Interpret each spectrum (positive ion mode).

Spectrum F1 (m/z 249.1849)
strong (>30%): 93.070 [C7H9+] 107.086 [C8H11+] 121.101 249.185 [precursor]
medium (5-30%): 55.055 [C4H7+] 67.055 [C5H7+] 69.070 [C5H9+] 79.054 [C6H7+] 81.070 [C6H9+] 83.049 [C5H7O+] 83.086 [C6H11+] 91.054 [C7H7+] 95.049 [C6H7O+] 95.086 [C7H11+] 97.065 [C6H9O+] 105.070 [C8H9+] 109.065 [C7H9O+] 109.101 [C8H13+] 119.086 [C9H11+] 123.080 [C8H11O+] 131.085 133.101 135.080 [C9H11O+] 135.117 137.096 [C9H13O+] 145.101 147.081 [C10H11O+] 147.117 149.096 [C10H13O+] 149.133 [C11H17+] 151.112 [C10H15O+] 171.117 [C13H15+] 189.164 [C14H21+] 203.180 [C15H23+] 213.164 [C16H21+] 231.174 [C16H23O+]
-> Ion formula C16H25O2+; adduct and structure open. tR 4.9 min.

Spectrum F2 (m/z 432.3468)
strong (>30%): 397.310 [C27H41O2+] 414.337 [C27H44NO2+] 432.347 [precursor]
medium (5-30%): 81.070 [C6H9+] 95.085 [C7H11+] 97.101 [C7H13+] 105.070 [C8H9+] 107.086 [C8H11+] 109.101 [C8H13+] 119.085 [C9H11+] 121.101 133.101 145.101 147.117 149.133 [C11H17+] 159.117 161.133 [C12H17+] 163.148 [C12H19+] 173.132 [C13H17+] 199.148 [C15H19+] 213.164 [C16H21+] 215.180 [C16H23+] 227.180 [C17H23+] 241.196 [C18H25+] 255.211 [C19H27+] 351.305 [C26H39+] 379.300 [C27H39O+]
weak (<5%): 93.070 123.117 131.085 135.117 187.148 [C14H19+] 201.164 [C15H21+] 271.205 [C19H27O+] 299.236 [C21H31O+] 369.314
-> Ion formula C27H46NO3+; adduct and structure open. tR 5.1 min.

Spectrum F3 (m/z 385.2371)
strong (>30%): 385.239 [precursor]
medium (5-30%): 81.070 [C6H9+] 93.070 [C7H9+] 95.086 [C7H11+] 97.065 [C6H9O+] 173.096 [C12H13O+] 207.117 [C16H15+] 216.115 [C14H16O2+•] 226.217 323.202 367.226 [C24H31O3+]
weak (<5%): 67.055 [C5H7+] 69.070 [C5H9+] 91.054 [C7H7+] 105.070 [C8H9+] 107.086 [C8H11+] 119.086 [C9H11+] 121.065 [C8H9O+] 131.086 133.101 135.117 143.086 [C11H11+] 145.101 147.117 155.086 [C12H11+] 157.102 [C12H13+] 169.101 [C13H13+] 170.154 171.117 [C13H15+] 183.117 [C14H15+] 193.102 [C15H13+] 209.133 [C16H17+] 225.127 [C16H17O+] 239.144 [C17H19O+] 266.167 [C19H22O+•] 349.216 [C24H29O2+]
-> Ion formula C24H33O4+; adduct and structure open. tR 4.9 min.

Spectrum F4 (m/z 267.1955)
strong (>30%): 57.070 [C4H9+] 85.065 95.086 [C7H11+] 123.080 [C8H11O+] 137.096 [C9H13O+] 249.185 [C16H25O2+] 267.196 [precursor]
medium (5-30%): 55.055 [C4H7+] 67.055 [C5H7+] 69.070 [C5H9+] 71.050 [C4H7O+] 79.054 [C6H7+] 81.034 [C5H5O+] 81.070 [C6H9+] 83.049 [C5H7O+] 83.086 [C6H11+] 91.054 [C7H7+] 93.070 [C7H9+] 95.049 [C6H7O+] 97.101 [C7H13+] 105.070 [C8H9+] 107.086 [C8H11+] 109.065 [C7H9O+] 109.102 [C8H13+] 119.086 [C9H11+] 121.101 125.096 [C8H13O+] 131.085 133.101 135.117 147.117 149.096 [C10H13O+] 151.112 [C10H15O+] 165.128 171.117 [C13H15+] 207.117
-> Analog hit: FA 18:2;O3 | [M+H-2H2O]+ | delta -26.0157 | -C2H2. That gives C16H27O3+. The formula is firmer than the structure. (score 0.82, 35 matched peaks). tR 4.8 min.

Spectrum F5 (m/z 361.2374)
strong (>30%): 67.055 [C5H7+] 81.070 [C6H9+] 91.054 [C7H7+] 93.070 [C7H9+] 95.085 [C7H11+] 107.086 [C8H11+] 119.086 [C9H11+] 131.086 325.217 [C22H29O2+] 343.226 [C22H31O3+] 361.237 [precursor]
medium (5-30%): 69.070 [C5H9+] 71.049 [C4H7O+] 79.054 [C6H7+] 81.034 [C5H5O+] 97.065 [C6H9O+] 105.070 [C8H9+] 107.049 [C7H7O+] 109.065 [C7H9O+] 109.101 [C8H13+] 117.070 [C9H9+] 121.065 [C8H9O+] 121.101 129.070 [C10H9+] 133.101 135.080 [C9H11O+] 145.101 147.080 [C10H11O+] 147.117 149.096 [C10H13O+] 157.101 [C12H13+] 159.117 169.101 [C13H13+] 171.117 [C13H15+] 175.148 [C13H19+] 183.117 [C14H15+]
-> Ion formula C22H33O4+; adduct and structure open. tR 4.9 min.

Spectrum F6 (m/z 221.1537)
strong (>30%): 93.070 [C7H9+] 95.049 [C6H7O+] 107.086 [C8H11+] 119.086 [C9H11+] 161.132 [C12H17+] 221.154 [precursor]
medium (5-30%): 55.055 [C4H7+] 67.055 [C5H7+] 69.070 [C5H9+] 79.054 [C6H7+] 81.070 [C6H9+] 85.101 [C6H13+] 91.054 [C7H7+] 95.086 [C7H11+] 105.070 [C8H9+] 107.049 [C7H7O+] 109.065 [C7H9O+] 111.044 [C6H7O2+] 113.096 [C7H13O+] 121.065 [C8H9O+] 121.101 123.081 [C8H11O+] 131.086 133.101 143.086 [C11H11+] 145.101 147.080 [C10H11O+] 157.101 [C12H13+] 159.117 161.096 [C11H13O+] 163.112 [C11H15O+] 175.112 [C12H15O+] 175.148 [C13H19+] 179.143 [C12H19O+] 185.133 [C14H17+] 203.143 [C14H19O+]
-> Ion formula C14H21O2+; adduct and structure open. tR 5.0 min.

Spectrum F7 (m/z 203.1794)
strong (>30%): 119.086 [C9H11+] 143.086 147.117 203.180 [precursor]
medium (5-30%): 67.055 [C5H7+] 69.070 [C5H9+] 79.054 [C6H7+] 81.070 [C6H9+] 91.054 [C7H7+] 93.070 [C7H9+] 95.086 [C7H11+] 105.070 [C8H9+] 107.086 [C8H11+] 109.101 [C8H13+] 117.070 [C9H9+] 121.101 129.070 131.086 133.101 135.117 147.080 157.101 159.117 161.096 161.132 [C12H17+] 175.112 175.148 [C13H19+] 185.097 185.133
weak (<5%): 55.055 [C4H7+] 107.049 121.065 128.062 133.065 145.101 159.080
-> Ion formula C15H23+; adduct and structure open. tR 5.1 min.

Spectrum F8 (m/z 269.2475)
strong (>30%): 69.070 [C5H9+]
medium (5-30%): 55.055 [C4H7+] 67.055 [C5H7+] 71.049 [C4H7O+] 73.065 [C4H9O+] 79.054 [C6H7+] 81.070 [C6H9+] 83.086 [C6H11+] 85.065 [C5H9O+] 93.070 [C7H9+] 95.086 [C7H11+] 97.065 [C6H9O+] 97.101 [C7H13+] 99.080 [C6H11O+] 107.086 [C8H11+] 109.101 [C8H13+] 115.075 [C6H11O2+] 121.101 123.117 [C9H15+] 135.117 139.112 [C9H15O+] 181.159 [C12H21O+] 209.132 251.237 [C17H31O+] 269.248 [precursor]
weak (<5%): 57.070 [C4H9+] 71.086 111.081 125.096 149.132 163.148 169.101 171.117 181.102 251.144 251.179
-> Ion formula C17H33O2+; adduct and structure open. tR 5.0 min.

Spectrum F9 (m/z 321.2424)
strong (>30%): 69.070 [C5H9+] 81.070 [C6H9+] 93.070 [C7H9+] 95.086 [C7H11+] 97.065 [C6H9O+] 107.086 [C8H11+] 119.086 [C9H11+] 121.101 147.117 303.232 [C20H31O2+] 321.241 [precursor]
medium (5-30%): 55.018 [C3H3O+] 55.055 [C4H7+] 67.055 [C5H7+] 71.049 [C4H7O+] 79.054 [C6H7+] 83.086 [C6H11+] 91.054 [C7H7+] 95.049 [C6H7O+] 105.070 [C8H9+] 109.065 [C7H9O+] 109.101 [C8H13+] 117.070 [C9H9+] 131.086 133.101 135.117 145.101 151.112 [C10H15O+] 159.117 161.133 [C12H17+] 163.112 [C11H15O+] 173.133 [C13H17+] 233.190 [C16H25O+] 247.206 [C17H27O+] 249.185 [C16H25O2+] 285.221 [C20H29O+]
-> Likely formula C20H32O3 ([M+H]+, ion C20H33O3+). tR 4.8 min.

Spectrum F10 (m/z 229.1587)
strong (>30%): 169.101 [C13H13+] 229.159 [precursor]
medium (5-30%): 91.054 [C7H7+] 117.070 [C9H9+] 129.070 [C10H9+] 131.086 141.070 [C11H9+] 143.085 [C11H11+] 145.065 [C10H9O+] 145.101 155.085 [C12H11+] 159.081 [C11H11O+] 159.117 183.117 [C14H15+] 185.132 [C14H17+] 187.112 [C13H15O+] 211.112 211.148 [C16H19+]
weak (<5%): 67.055 [C5H7+] 69.070 [C5H9+] 70.066 81.070 [C6H9+] 93.070 [C7H9+] 105.070 [C8H9+] 119.085 [C9H11+] 133.101 147.080 [C10H11O+] 157.101 [C12H13+] 167.086 [C13H11+] 173.096 [C12H13O+] 173.132 [C13H17+] 185.096 [C13H13O+] 187.148 [C14H19+] 193.101 201.127 [C14H17O+] 201.164 [C15H21+]
-> Ion formula C16H21O+; adduct and structure open. tR 5.1 min.

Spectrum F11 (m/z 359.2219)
strong (>30%): 79.054 [C6H7+] 81.070 [C6H9+] 91.054 [C7H7+] 93.070 [C7H9+] 95.086 [C7H11+] 105.070 [C8H9+] 119.085 [C9H11+] 131.086 323.200 [C22H27O2+] 341.210 [C22H29O3+] 359.221 [precursor]
medium (5-30%): 67.055 [C5H7+] 69.070 [C5H9+] 71.049 [C4H7O+] 95.049 [C6H7O+] 97.065 [C6H9O+] 107.049 [C7H7O+] 107.086 [C8H11+] 109.065 [C7H9O+] 109.101 [C8H13+] 117.070 [C9H9+] 121.065 [C8H9O+] 121.101 129.070 [C10H9+] 133.101 135.080 [C9H11O+] 143.086 [C11H11+] 145.101 147.080 [C10H11O+] 157.101 [C12H13+] 159.117 169.101 [C13H13+] 171.117 [C13H15+] 173.132 [C13H17+] 183.117 [C14H15+] 185.133 [C14H17+]
-> Likely formula C22H30O4 ([M+H]+, ion C22H31O4+). tR 5.0 min.
Candidates for C22H30O4 [M+H]+, with the chance of each: Canrenoic acid, CC12CCC(=O)C=C1C=CC1C2CCC2(C)C1CCC2(O)CCC(=O)O (0.19) | other (0.81)

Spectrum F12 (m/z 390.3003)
strong (>30%): 145.101 309.258 [C23H33+] 355.263 [C24H35O2+] 390.306
medium (5-30%): 57.034 [C3H5O+] 67.055 [C5H7+] 79.054 [C6H7+] 81.070 [C6H9+] 82.073 91.054 [C7H7+] 93.070 [C7H9+] 95.086 [C7H11+] 98.096 105.070 [C8H9+] 107.086 [C8H11+] 109.101 [C8H13+] 119.085 [C9H11+] 121.101 131.086 133.101 147.117 149.132 [C11H17+] 159.117 161.133 [C12H17+] 185.133 [C14H17+] 199.148 [C15H19+] 213.165 [C16H21+] 215.180 [C16H23+] 255.174 319.241 [C24H31+] 327.267 337.252 [C24H33O+] 354.251 372.258 373.202 373.274 [C24H37O3+]
-> Ion formula C24H40NO3+; adduct and structure open. tR 4.9 min.
Candidates, with the chance of each: CC(CCC(=O)O)C1CCC2C3=CCC4CCCCC4(C)C3CC(=O)C21C as [M+NH4]+ (in silico) (0.07) | CC(CCC(=O)O)C1CCC2C3CCC4CC(N)CCC4(C)C3CC(=O)C12C as [M+H]+ (in silico) (0.03) | other (0.90)

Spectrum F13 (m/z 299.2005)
strong (>30%): 299.201 [precursor]
medium (5-30%): 55.055 [C4H7+] 67.055 [C5H7+] 69.070 [C5H9+] 79.054 [C6H7+] 81.070 [C6H9+] 91.054 [C7H7+] 93.070 [C7H9+] 95.086 [C7H11+] 105.070 [C8H9+] 107.086 [C8H11+] 117.070 [C9H9+] 119.086 [C9H11+] 121.101 129.070 [C10H9+] 131.086 133.101 141.070 [C11H9+] 143.086 [C11H11+] 145.101 147.117 155.086 [C12H11+] 157.101 [C12H13+] 159.117 169.101 [C13H13+] 171.117 [C13H15+] 183.117 [C14H15+] 185.133 [C14H17+] 197.133 [C15H17+] 199.148 [C15H19+] 221.133 [C17H17+] 237.164 [C18H21+] 239.179 [C18H23+] 253.195 [C19H25+] 263.179 [C20H23+] 281.190 [C20H25O+]
-> Ion formula C20H27O2+; adduct and structure open. tR 5.1 min.

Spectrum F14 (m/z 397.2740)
strong (>30%): 253.195 [C19H25+] 254.203 [C19H26+•] 379.263 [C26H35O2+] 397.273 [precursor]
medium (5-30%): 81.070 [C6H9+] 93.070 [C7H9+] 95.085 [C7H11+] 97.065 [C6H9O+] 105.070 [C8H9+] 107.085 [C8H11+] 109.065 [C7H9O+] 109.101 [C8H13+] 119.086 [C9H11+] 131.085 133.101 135.117 143.085 [C11H11+] 145.101 147.117 157.101 [C12H13+] 159.117 169.101 [C13H13+] 171.117 [C13H15+] 173.132 [C13H17+] 183.117 [C14H15+] 185.133 [C14H17+] 197.132 [C15H17+] 211.148 [C16H19+] 225.164 [C17H21+] 239.180 [C18H23+] 251.180 [C19H23+] 255.210 [C19H27+] 280.219 [C21H28+•] 351.267 [C25H35O+] 361.254 [C26H33O+] 379.190
-> Tentative composition C26H37O3+. tR 4.9 min.

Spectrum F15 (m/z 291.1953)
strong (>30%): 81.070 [C6H9+] 93.070 [C7H9+] 109.065 [C7H9O+] 119.086 [C9H11+] 131.085 135.080 [C9H11O+] 273.185 [C18H25O2+] 291.195 [precursor]
medium (5-30%): 55.018 [C3H3O+] 55.055 [C4H7+] 57.034 [C3H5O+] 67.055 [C5H7+] 69.070 [C5H9+] 79.054 [C6H7+] 91.054 [C7H7+] 95.049 [C6H7O+] 95.086 [C7H11+] 97.065 [C6H9O+] 105.070 [C8H9+] 107.049 [C7H7O+] 107.086 [C8H11+] 117.070 [C9H9+] 121.101 129.070 [C10H9+] 133.101 145.101 147.117 149.096 [C10H13O+] 157.101 [C12H13+] 159.117 161.096 [C11H13O+] 171.117 [C13H15+] 175.112 [C12H15O+] 217.159 [C15H21O+] 245.191 [C17H25O+] 255.174 [C18H23O+]
-> Ion formula C18H27O3+; adduct and structure open. tR 5.1 min.

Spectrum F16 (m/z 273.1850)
strong (>30%): 273.185 [precursor]
medium (5-30%): 67.055 [C5H7+] 69.070 [C5H9+] 79.054 [C6H7+] 81.070 [C6H9+] 91.054 [C7H7+] 93.070 [C7H9+] 95.086 [C7H11+] 105.070 [C8H9+] 107.085 [C8H11+] 109.065 [C7H9O+] 117.070 [C9H9+] 119.086 [C9H11+] 129.070 [C10H9+] 131.086 133.101 143.085 [C11H11+] 145.101 147.080 [C10H11O+] 147.117 157.101 [C12H13+] 159.117 161.096 [C11H13O+] 169.101 [C13H13+] 171.117 [C13H15+] 173.133 [C13H17+] 175.112 [C12H15O+] 185.132 [C14H17+] 189.127 [C13H17O+] 195.117 [C15H15+] 199.112 [C14H15O+] 199.148 [C15H19+] 213.163 [C16H21+] 227.180 [C17H23+] 237.164 [C18H21+] 255.174 [C18H23O+]
-> Ion formula C18H25O2+; adduct and structure open. tR 4.8 min.

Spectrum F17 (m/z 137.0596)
strong (>30%): 55.018 [C3H3O+] 81.070 [C6H9+]
medium (5-30%): 67.055 [C5H7+] 79.054 [C6H7+] 91.054 [C7H7+] 95.086 109.065 [C7H9O+] 137.060 [precursor]
weak (<5%): 57.034 [C3H5O+] 69.070 81.034 93.070 95.049 [C6H7O+] 109.101 119.086
-> Ion formula C8H9O2+; adduct and structure open. tR 5.1 min.

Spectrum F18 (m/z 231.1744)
strong (>30%): 161.096 [C11H13O+] 231.174 [precursor]
medium (5-30%): 69.070 [C5H9+] 83.049 [C5H7O+] 93.070 [C7H9+] 95.086 [C7H11+] 105.070 [C8H9+] 107.086 [C8H11+] 119.086 [C9H11+] 121.101 123.080 [C8H11O+] 133.101 135.080 [C9H11O+] 143.085 [C11H11+] 147.117 157.101 [C12H13+] 163.112 [C11H15O+] 171.117 [C13H15+] 175.112 [C12H15O+] 189.127 [C13H17O+] 203.179 [C15H23+] 213.164 [C16H21+]
weak (<5%): 67.055 [C5H7+] 81.070 [C6H9+] 109.101 [C8H13+] 117.070 [C9H9+] 129.070 [C10H9+] 131.085 145.101 147.081 [C10H11O+] 149.096 [C10H13O+] 159.117 161.132 [C12H17+] 175.147 [C13H19+] 185.133 [C14H17+] 213.130
-> Ion formula C16H23O+; adduct and structure open. tR 5.0 min.

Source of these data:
Source given for the study: environmental samples
Instrument: Q Exactive
Preparation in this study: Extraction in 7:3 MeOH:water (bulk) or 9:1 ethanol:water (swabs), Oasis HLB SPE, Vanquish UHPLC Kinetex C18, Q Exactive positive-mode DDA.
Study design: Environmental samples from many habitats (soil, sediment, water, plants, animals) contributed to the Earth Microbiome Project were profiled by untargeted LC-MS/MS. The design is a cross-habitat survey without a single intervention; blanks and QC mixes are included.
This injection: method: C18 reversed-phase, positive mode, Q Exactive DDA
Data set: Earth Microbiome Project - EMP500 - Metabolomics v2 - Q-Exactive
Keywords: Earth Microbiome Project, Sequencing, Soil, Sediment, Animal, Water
